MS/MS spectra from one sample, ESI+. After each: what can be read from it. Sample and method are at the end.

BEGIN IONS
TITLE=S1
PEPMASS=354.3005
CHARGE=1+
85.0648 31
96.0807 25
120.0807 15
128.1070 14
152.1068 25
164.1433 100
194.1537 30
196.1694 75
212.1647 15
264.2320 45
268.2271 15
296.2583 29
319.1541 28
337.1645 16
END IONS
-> Fragments: 296.2583 C18H34NO2+, 264.2320 C17H30NO+, 196.1694 C12H22NO+, 194.1537 C12H20NO+, 164.1433 C11H18N+, 85.0648 C5H9O+. The ion is C21H40NO3+. Elutes at 398 s.

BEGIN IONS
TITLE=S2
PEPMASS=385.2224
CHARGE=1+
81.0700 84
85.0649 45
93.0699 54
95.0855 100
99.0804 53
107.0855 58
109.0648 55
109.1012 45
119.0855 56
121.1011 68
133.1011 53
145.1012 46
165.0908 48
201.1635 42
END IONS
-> Main product ions: 107.0855 C8H11+, 95.0855 C7H11+, 81.0700 C6H9+. The ion is C20H33O7+. Elutes at 398 s.

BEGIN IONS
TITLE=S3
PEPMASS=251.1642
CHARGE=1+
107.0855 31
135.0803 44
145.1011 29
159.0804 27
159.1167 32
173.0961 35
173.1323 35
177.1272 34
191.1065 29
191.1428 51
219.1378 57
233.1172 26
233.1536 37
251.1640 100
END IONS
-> Fragment formulas: 219.1378 C14H19O2+, 191.1428 C13H19O+. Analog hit: a known compound | CC(C(=O)O)=C1CCC2(C)CCC(=O)C(C)C2C1=O | [M+H]+ | delta -13.9793 | +H2 -O. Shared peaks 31, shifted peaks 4. So [M+H]+ of C15H22O3. Likely change: a carbonyl reduced to CH2. The link is tentative. Elutes at 401 s.

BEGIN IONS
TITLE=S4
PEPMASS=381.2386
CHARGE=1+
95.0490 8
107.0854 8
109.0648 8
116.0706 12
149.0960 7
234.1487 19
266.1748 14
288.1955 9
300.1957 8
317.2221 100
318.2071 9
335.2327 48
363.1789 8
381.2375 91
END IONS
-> Main product ions: 335.2327 C19H31N2O3+, 317.2221 C19H29N2O2+, 266.1748 C15H24NO3+, 234.1487 C14H20NO2+. Tentative composition C20H33N2O5+. Elutes at 403 s.

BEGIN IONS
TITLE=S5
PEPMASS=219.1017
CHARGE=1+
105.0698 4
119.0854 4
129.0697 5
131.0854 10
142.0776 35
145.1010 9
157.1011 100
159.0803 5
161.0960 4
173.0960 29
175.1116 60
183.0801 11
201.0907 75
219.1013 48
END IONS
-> Fragment formulas: 201.0907 C13H13O2+, 175.1116 C12H15O+, 157.1011 C12H13+. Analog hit: Psilostachyin B | C=C1C(=O)OC2C1CCC(C)=C1CCC(=O)OC12C | [M+H]+ | delta -44.0262 | -C2H4O. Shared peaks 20, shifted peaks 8. Likely C13H14O3, observed as [M+H]+. The scaffold is a hypothesis. Elutes at 406 s.

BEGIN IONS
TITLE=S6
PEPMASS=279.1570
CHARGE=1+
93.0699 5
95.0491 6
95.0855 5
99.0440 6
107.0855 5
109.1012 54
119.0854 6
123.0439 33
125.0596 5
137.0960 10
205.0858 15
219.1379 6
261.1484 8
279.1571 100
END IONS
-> The ion is C14H24NaO4+. This ion alone may not settle the call. Elutes at 408 s.

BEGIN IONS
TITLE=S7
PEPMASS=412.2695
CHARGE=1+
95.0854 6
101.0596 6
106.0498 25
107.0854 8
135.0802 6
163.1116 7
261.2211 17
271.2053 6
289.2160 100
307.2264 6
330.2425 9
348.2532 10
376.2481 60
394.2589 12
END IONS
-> Main product ions: 394.2589 C22H36NO5+, 376.2481 C22H34NO4+, 348.2532 C21H34NO3+, 289.2160 C19H29O2+, 261.2211 C18H29O+, 106.0498 C3H8NO3+. Ion C22H38NO6+, likely [M+H]+ of C22H37NO6; structure open. Elutes at 430 s.

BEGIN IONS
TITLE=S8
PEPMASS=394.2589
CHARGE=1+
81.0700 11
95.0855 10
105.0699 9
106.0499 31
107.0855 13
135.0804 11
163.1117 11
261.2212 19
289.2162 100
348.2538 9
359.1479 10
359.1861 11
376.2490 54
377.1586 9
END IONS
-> The ion is C22H36NO5+. Elutes at 430 s.

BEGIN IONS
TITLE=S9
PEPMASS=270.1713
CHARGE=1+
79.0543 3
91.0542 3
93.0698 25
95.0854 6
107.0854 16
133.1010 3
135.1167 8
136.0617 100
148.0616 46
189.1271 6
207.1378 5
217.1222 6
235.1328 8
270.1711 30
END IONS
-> Fragment formulas: 148.0616 C6H6N5+, 136.0617 C5H6N5+, 135.1167 C10H15+, 107.0854 C8H11+, 95.0854 C7H11+, 93.0698 C7H9+. Ion C15H20N5+, likely [M+H]+ of C15H19N5; structure open. Elutes at 432 s.

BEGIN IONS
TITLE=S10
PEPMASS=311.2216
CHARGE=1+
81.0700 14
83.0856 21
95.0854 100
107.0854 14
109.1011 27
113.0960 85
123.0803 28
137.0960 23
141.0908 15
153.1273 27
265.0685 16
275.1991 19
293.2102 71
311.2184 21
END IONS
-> Fragments: 293.2102 C18H29O3+, 113.0960 C7H13O+, 109.1011 C8H13+, 95.0854 C7H11+. The ion is C18H31O4+. Elutes at 435 s.

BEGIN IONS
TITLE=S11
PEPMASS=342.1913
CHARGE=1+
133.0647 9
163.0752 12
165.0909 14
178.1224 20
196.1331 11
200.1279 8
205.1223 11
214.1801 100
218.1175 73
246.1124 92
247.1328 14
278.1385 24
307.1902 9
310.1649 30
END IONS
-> Peaks explained: 310.1649 C16H24NO5+, 278.1385 C15H20NO4+, 247.1328 C15H19O3+, 246.1124 C14H16NO3+, 214.1801 C12H24NO2+, 178.1224 C11H16NO+. The ion is C17H28NO6+. Elutes at 439 s.

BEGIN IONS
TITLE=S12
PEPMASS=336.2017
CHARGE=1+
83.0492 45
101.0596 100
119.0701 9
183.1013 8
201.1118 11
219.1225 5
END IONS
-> Peaks explained: 201.1118 C10H17O4+, 119.0701 C5H11O3+, 101.0596 C5H9O2+, 83.0492 C5H7O+. The ion is C15H30NO7+. Elutes at 441 s.

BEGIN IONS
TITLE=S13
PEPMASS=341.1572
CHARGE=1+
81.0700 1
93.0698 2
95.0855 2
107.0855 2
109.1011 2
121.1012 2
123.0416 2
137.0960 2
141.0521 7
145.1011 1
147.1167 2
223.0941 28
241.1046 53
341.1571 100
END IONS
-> Assigned ions: 241.1046 C10H18NaO5+, 223.0941 C10H16NaO4+, 141.0521 C5H10NaO3+, 123.0416 C5H8NaO2+. Ion C15H26NaO7+, likely [M+Na]+ of C15H26O7; structure open. Elutes at 441 s.

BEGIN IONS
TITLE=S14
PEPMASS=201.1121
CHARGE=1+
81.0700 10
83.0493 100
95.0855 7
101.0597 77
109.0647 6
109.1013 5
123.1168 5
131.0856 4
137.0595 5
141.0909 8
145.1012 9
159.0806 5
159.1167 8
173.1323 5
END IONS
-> Main product ions: 141.0909 C8H13O2+, 101.0597 C5H9O2+, 83.0493 C5H7O+, 81.0700 C6H9+. The ion is C10H17O4+. Elutes at 442 s.

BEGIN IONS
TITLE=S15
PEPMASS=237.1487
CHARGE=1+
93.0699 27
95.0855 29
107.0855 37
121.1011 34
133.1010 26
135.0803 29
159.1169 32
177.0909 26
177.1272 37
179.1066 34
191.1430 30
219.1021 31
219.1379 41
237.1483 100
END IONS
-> Main product ions: 219.1379 C14H19O2+, 179.1066 C11H15O2+, 177.1272 C12H17O+, 107.0855 C8H11+. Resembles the [M+H-2H2O]+ spectrum of Dihydroartemisinin (CC1CCC2C(C)C(O)OC3OC4(C)CCC1C32OO4, m/z 249.1485); the precursor differs by -C. (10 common, 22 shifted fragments) That gives C14H21O3+. Treat the relationship as a lead only. Elutes at 457 s.

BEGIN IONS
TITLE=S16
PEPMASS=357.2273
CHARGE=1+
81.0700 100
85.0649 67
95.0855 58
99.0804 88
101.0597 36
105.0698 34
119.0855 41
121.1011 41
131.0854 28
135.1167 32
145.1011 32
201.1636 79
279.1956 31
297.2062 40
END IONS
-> Peaks explained: 99.0804 C6H11O+, 81.0700 C6H9+. The ion is C19H33O6+. Elutes at 458 s.

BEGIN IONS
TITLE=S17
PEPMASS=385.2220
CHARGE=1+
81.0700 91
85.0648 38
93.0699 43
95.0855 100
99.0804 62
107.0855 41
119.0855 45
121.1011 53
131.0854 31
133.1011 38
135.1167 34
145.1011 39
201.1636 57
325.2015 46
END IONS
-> Peaks explained: 201.1636 C15H21+, 99.0804 C6H11O+, 95.0855 C7H11+, 81.0700 C6H9+. The ion is C20H33O7+. Elutes at 459 s.

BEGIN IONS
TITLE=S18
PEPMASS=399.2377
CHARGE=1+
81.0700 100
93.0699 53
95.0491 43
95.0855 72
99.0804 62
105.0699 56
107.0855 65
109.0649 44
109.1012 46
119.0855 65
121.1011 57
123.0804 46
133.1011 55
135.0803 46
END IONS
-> Fragment formulas: 119.0855 C9H11+, 107.0855 C8H11+, 105.0699 C8H9+, 99.0804 C6H11O+, 95.0855 C7H11+, 81.0700 C6H9+. The ion is C21H35O7+. Elutes at 460 s.

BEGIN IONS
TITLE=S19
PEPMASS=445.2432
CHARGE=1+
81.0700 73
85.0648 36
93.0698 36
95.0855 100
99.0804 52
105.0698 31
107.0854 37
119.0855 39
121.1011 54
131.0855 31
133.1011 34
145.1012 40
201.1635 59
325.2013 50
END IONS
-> Main product ions: 201.1635 C15H21+, 95.0855 C7H11+, 81.0700 C6H9+. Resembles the [M+H]+ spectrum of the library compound (CC1=C2CC(O)(C(C)(C)O)C(OC3OC(CO)C(O)C(O)C3O)CC(C)C2CC1=O, m/z 431.2276); the precursor differs by +CH2. 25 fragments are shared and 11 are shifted. That gives C22H36O9 ([M+H]+). The scaffold is a hypothesis. Elutes at 460 s.

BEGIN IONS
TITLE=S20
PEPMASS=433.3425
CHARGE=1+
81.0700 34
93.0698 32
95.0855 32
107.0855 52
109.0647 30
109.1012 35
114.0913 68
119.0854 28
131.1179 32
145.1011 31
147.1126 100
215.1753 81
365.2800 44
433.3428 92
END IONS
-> The ion is C26H45N2O3+. This ion alone may not settle the call. Elutes at 461 s.

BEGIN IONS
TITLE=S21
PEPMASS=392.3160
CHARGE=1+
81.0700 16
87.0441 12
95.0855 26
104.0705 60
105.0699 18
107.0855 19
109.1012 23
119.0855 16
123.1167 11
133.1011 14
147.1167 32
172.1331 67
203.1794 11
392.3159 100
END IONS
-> Fragment formulas: 147.1167 C11H15+, 104.0705 C4H10NO2+, 95.0855 C7H11+. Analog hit: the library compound | CC(NCCCC(=O)O)C1CCC2C3CCC4CC(O)CCC4(C)C3CCC12C | [M+H]+ | delta -14.0157 | -CH2. 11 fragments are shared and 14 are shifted. Likely C24H41NO3, observed as [M+H]+. The scaffold is a hypothesis. Elutes at 464 s.

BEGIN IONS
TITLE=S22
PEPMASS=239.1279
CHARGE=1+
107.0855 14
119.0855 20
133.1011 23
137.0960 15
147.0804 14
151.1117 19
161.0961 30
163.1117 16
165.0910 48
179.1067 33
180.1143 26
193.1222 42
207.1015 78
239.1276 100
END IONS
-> Fragments: 207.1015 C12H15O3+, 165.0910 C10H13O2+. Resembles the [M+H]+ spectrum of Methyl jasmonate (CCC=CCC1C(=O)CCC1CC(=O)OC, m/z 225.1485); the precursor differs by +O -H2. (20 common, 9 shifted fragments) Ion C13H19O4+, neutral C13H18O4. The formula is firmer than the structure. Elutes at 475 s.

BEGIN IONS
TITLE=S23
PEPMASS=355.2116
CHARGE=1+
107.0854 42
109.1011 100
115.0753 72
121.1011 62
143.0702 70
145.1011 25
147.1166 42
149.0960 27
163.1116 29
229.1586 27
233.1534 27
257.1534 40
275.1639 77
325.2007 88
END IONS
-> Fragments: 325.2007 C18H29O5+, 275.1639 C17H23O3+, 109.1011 C8H13+. The ion is C19H31O6+. Elutes at 478 s.

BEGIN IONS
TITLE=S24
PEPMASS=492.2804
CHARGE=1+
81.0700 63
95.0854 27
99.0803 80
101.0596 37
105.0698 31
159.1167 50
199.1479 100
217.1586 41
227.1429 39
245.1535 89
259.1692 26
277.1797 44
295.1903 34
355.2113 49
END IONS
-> Fragments: 245.1535 C16H21O2+, 199.1479 C15H19+, 99.0803 C6H11O+. Ion C23H42NO10+, likely [M+NH4]+ of C23H38O10; structure open. Elutes at 481 s.

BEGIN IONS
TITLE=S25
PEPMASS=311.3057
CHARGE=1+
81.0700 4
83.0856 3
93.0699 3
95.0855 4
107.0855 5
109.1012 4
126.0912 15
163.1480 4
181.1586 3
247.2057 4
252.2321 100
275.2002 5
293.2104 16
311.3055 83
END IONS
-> Main product ions: 252.2321 C16H30NO+, 126.0912 C7H12NO+. The ion is C19H39N2O+. Elutes at 484 s.

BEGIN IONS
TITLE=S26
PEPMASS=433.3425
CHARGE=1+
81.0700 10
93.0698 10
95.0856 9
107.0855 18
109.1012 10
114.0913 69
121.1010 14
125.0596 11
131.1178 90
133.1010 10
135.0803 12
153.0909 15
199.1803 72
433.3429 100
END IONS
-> The ion is C26H45N2O3+. This ion alone may not settle the call. Elutes at 484 s.

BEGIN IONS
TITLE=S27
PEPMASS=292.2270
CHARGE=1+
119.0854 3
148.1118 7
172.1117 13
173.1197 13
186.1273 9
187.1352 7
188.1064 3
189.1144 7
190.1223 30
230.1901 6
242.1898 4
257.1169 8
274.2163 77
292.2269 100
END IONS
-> Ion C18H30NO2+, likely [M+H]+ of C18H29NO2; structure open. Elutes at 485 s.

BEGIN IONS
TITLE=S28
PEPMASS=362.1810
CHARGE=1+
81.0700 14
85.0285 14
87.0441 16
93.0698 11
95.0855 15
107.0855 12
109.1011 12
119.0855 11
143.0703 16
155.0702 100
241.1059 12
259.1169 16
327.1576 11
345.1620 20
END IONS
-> Assigned ions: 259.1169 C12H19O6+, 155.0702 C8H11O3+, 143.0703 C7H11O3+, 87.0441 C4H7O2+. Ion C16H28NO8+, likely [M+NH4]+ of C16H24O8; structure open. Elutes at 490 s.
Structure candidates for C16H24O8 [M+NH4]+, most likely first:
- CC1CC(=O)OC(C)CC(=O)OC(C)CC(=O)OC(C)CC(=O)O1: 53%
- none of these: 47%

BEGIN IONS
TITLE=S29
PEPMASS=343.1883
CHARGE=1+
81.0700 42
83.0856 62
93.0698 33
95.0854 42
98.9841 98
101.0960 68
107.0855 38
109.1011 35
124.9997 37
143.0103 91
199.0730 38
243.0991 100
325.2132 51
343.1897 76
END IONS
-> The ion is C19H28NaO4+. This ion alone may not settle the call. Elutes at 493 s.

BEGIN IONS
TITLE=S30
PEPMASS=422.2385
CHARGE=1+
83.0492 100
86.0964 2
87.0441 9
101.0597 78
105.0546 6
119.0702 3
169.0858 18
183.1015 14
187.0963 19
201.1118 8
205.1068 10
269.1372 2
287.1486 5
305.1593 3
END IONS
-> Fragments: 187.0963 C9H15O4+, 169.0858 C9H13O3+, 101.0597 C5H9O2+, 83.0492 C5H7O+. Ion C19H36NO9+, likely [M+NH4]+ of C19H32O9; structure open. Elutes at 497 s.

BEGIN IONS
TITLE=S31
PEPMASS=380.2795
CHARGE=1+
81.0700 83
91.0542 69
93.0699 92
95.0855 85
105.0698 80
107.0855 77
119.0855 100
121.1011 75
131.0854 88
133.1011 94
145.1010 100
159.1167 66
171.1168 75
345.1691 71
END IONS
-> Peaks explained: 131.0854 C10H11+, 119.0855 C9H11+, 95.0855 C7H11+, 93.0699 C7H9+. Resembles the [M+NH4]+ spectrum of 7-hydroxy-1,4a-dimethyl-9-oxo-7-propan-2-yl-2,3,4,4b,5,6,10,10a-octahydrophenanthrene-1-carboxylic acid (CC(C)C1(O)C=C2C(=O)CC3C(C)(C(=O)O)CCCC3(C)C2CC1, m/z 352.2482); the precursor differs by +C2H4. 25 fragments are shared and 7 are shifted. Likely C22H34O4, observed as [M+NH4]+. Treat the relationship as a lead only. Elutes at 499 s.

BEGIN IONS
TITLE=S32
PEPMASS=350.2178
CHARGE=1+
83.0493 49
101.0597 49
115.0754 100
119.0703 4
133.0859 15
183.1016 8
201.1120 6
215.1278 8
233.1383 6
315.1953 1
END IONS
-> Assigned ions: 215.1278 C11H19O4+, 201.1120 C10H17O4+, 183.1016 C10H15O3+, 115.0754 C6H11O2+, 101.0597 C5H9O2+, 83.0493 C5H7O+. Ion C16H32NO7+, likely [M+NH4]+ of C16H28O7; structure open. Elutes at 528 s.

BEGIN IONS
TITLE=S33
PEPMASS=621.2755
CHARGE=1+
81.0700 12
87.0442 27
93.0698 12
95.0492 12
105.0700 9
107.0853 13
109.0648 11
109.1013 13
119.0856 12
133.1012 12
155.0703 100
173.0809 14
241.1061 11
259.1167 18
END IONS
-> Ion C28H45O15+, likely [M+H]+ of C28H44O15; structure open. Likely class: Carboxylic acids and derivatives. This ion alone may not settle the call. Elutes at 531 s.

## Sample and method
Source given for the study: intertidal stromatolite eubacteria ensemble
Instrument: Q Exactive
Study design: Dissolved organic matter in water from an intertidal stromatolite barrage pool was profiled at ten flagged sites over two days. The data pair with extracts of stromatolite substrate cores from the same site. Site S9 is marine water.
Site: S7
Material: pool water (dissolved organic matter)
Setting: stromatolite barrage pool
Extract: methanol (100%)
Method: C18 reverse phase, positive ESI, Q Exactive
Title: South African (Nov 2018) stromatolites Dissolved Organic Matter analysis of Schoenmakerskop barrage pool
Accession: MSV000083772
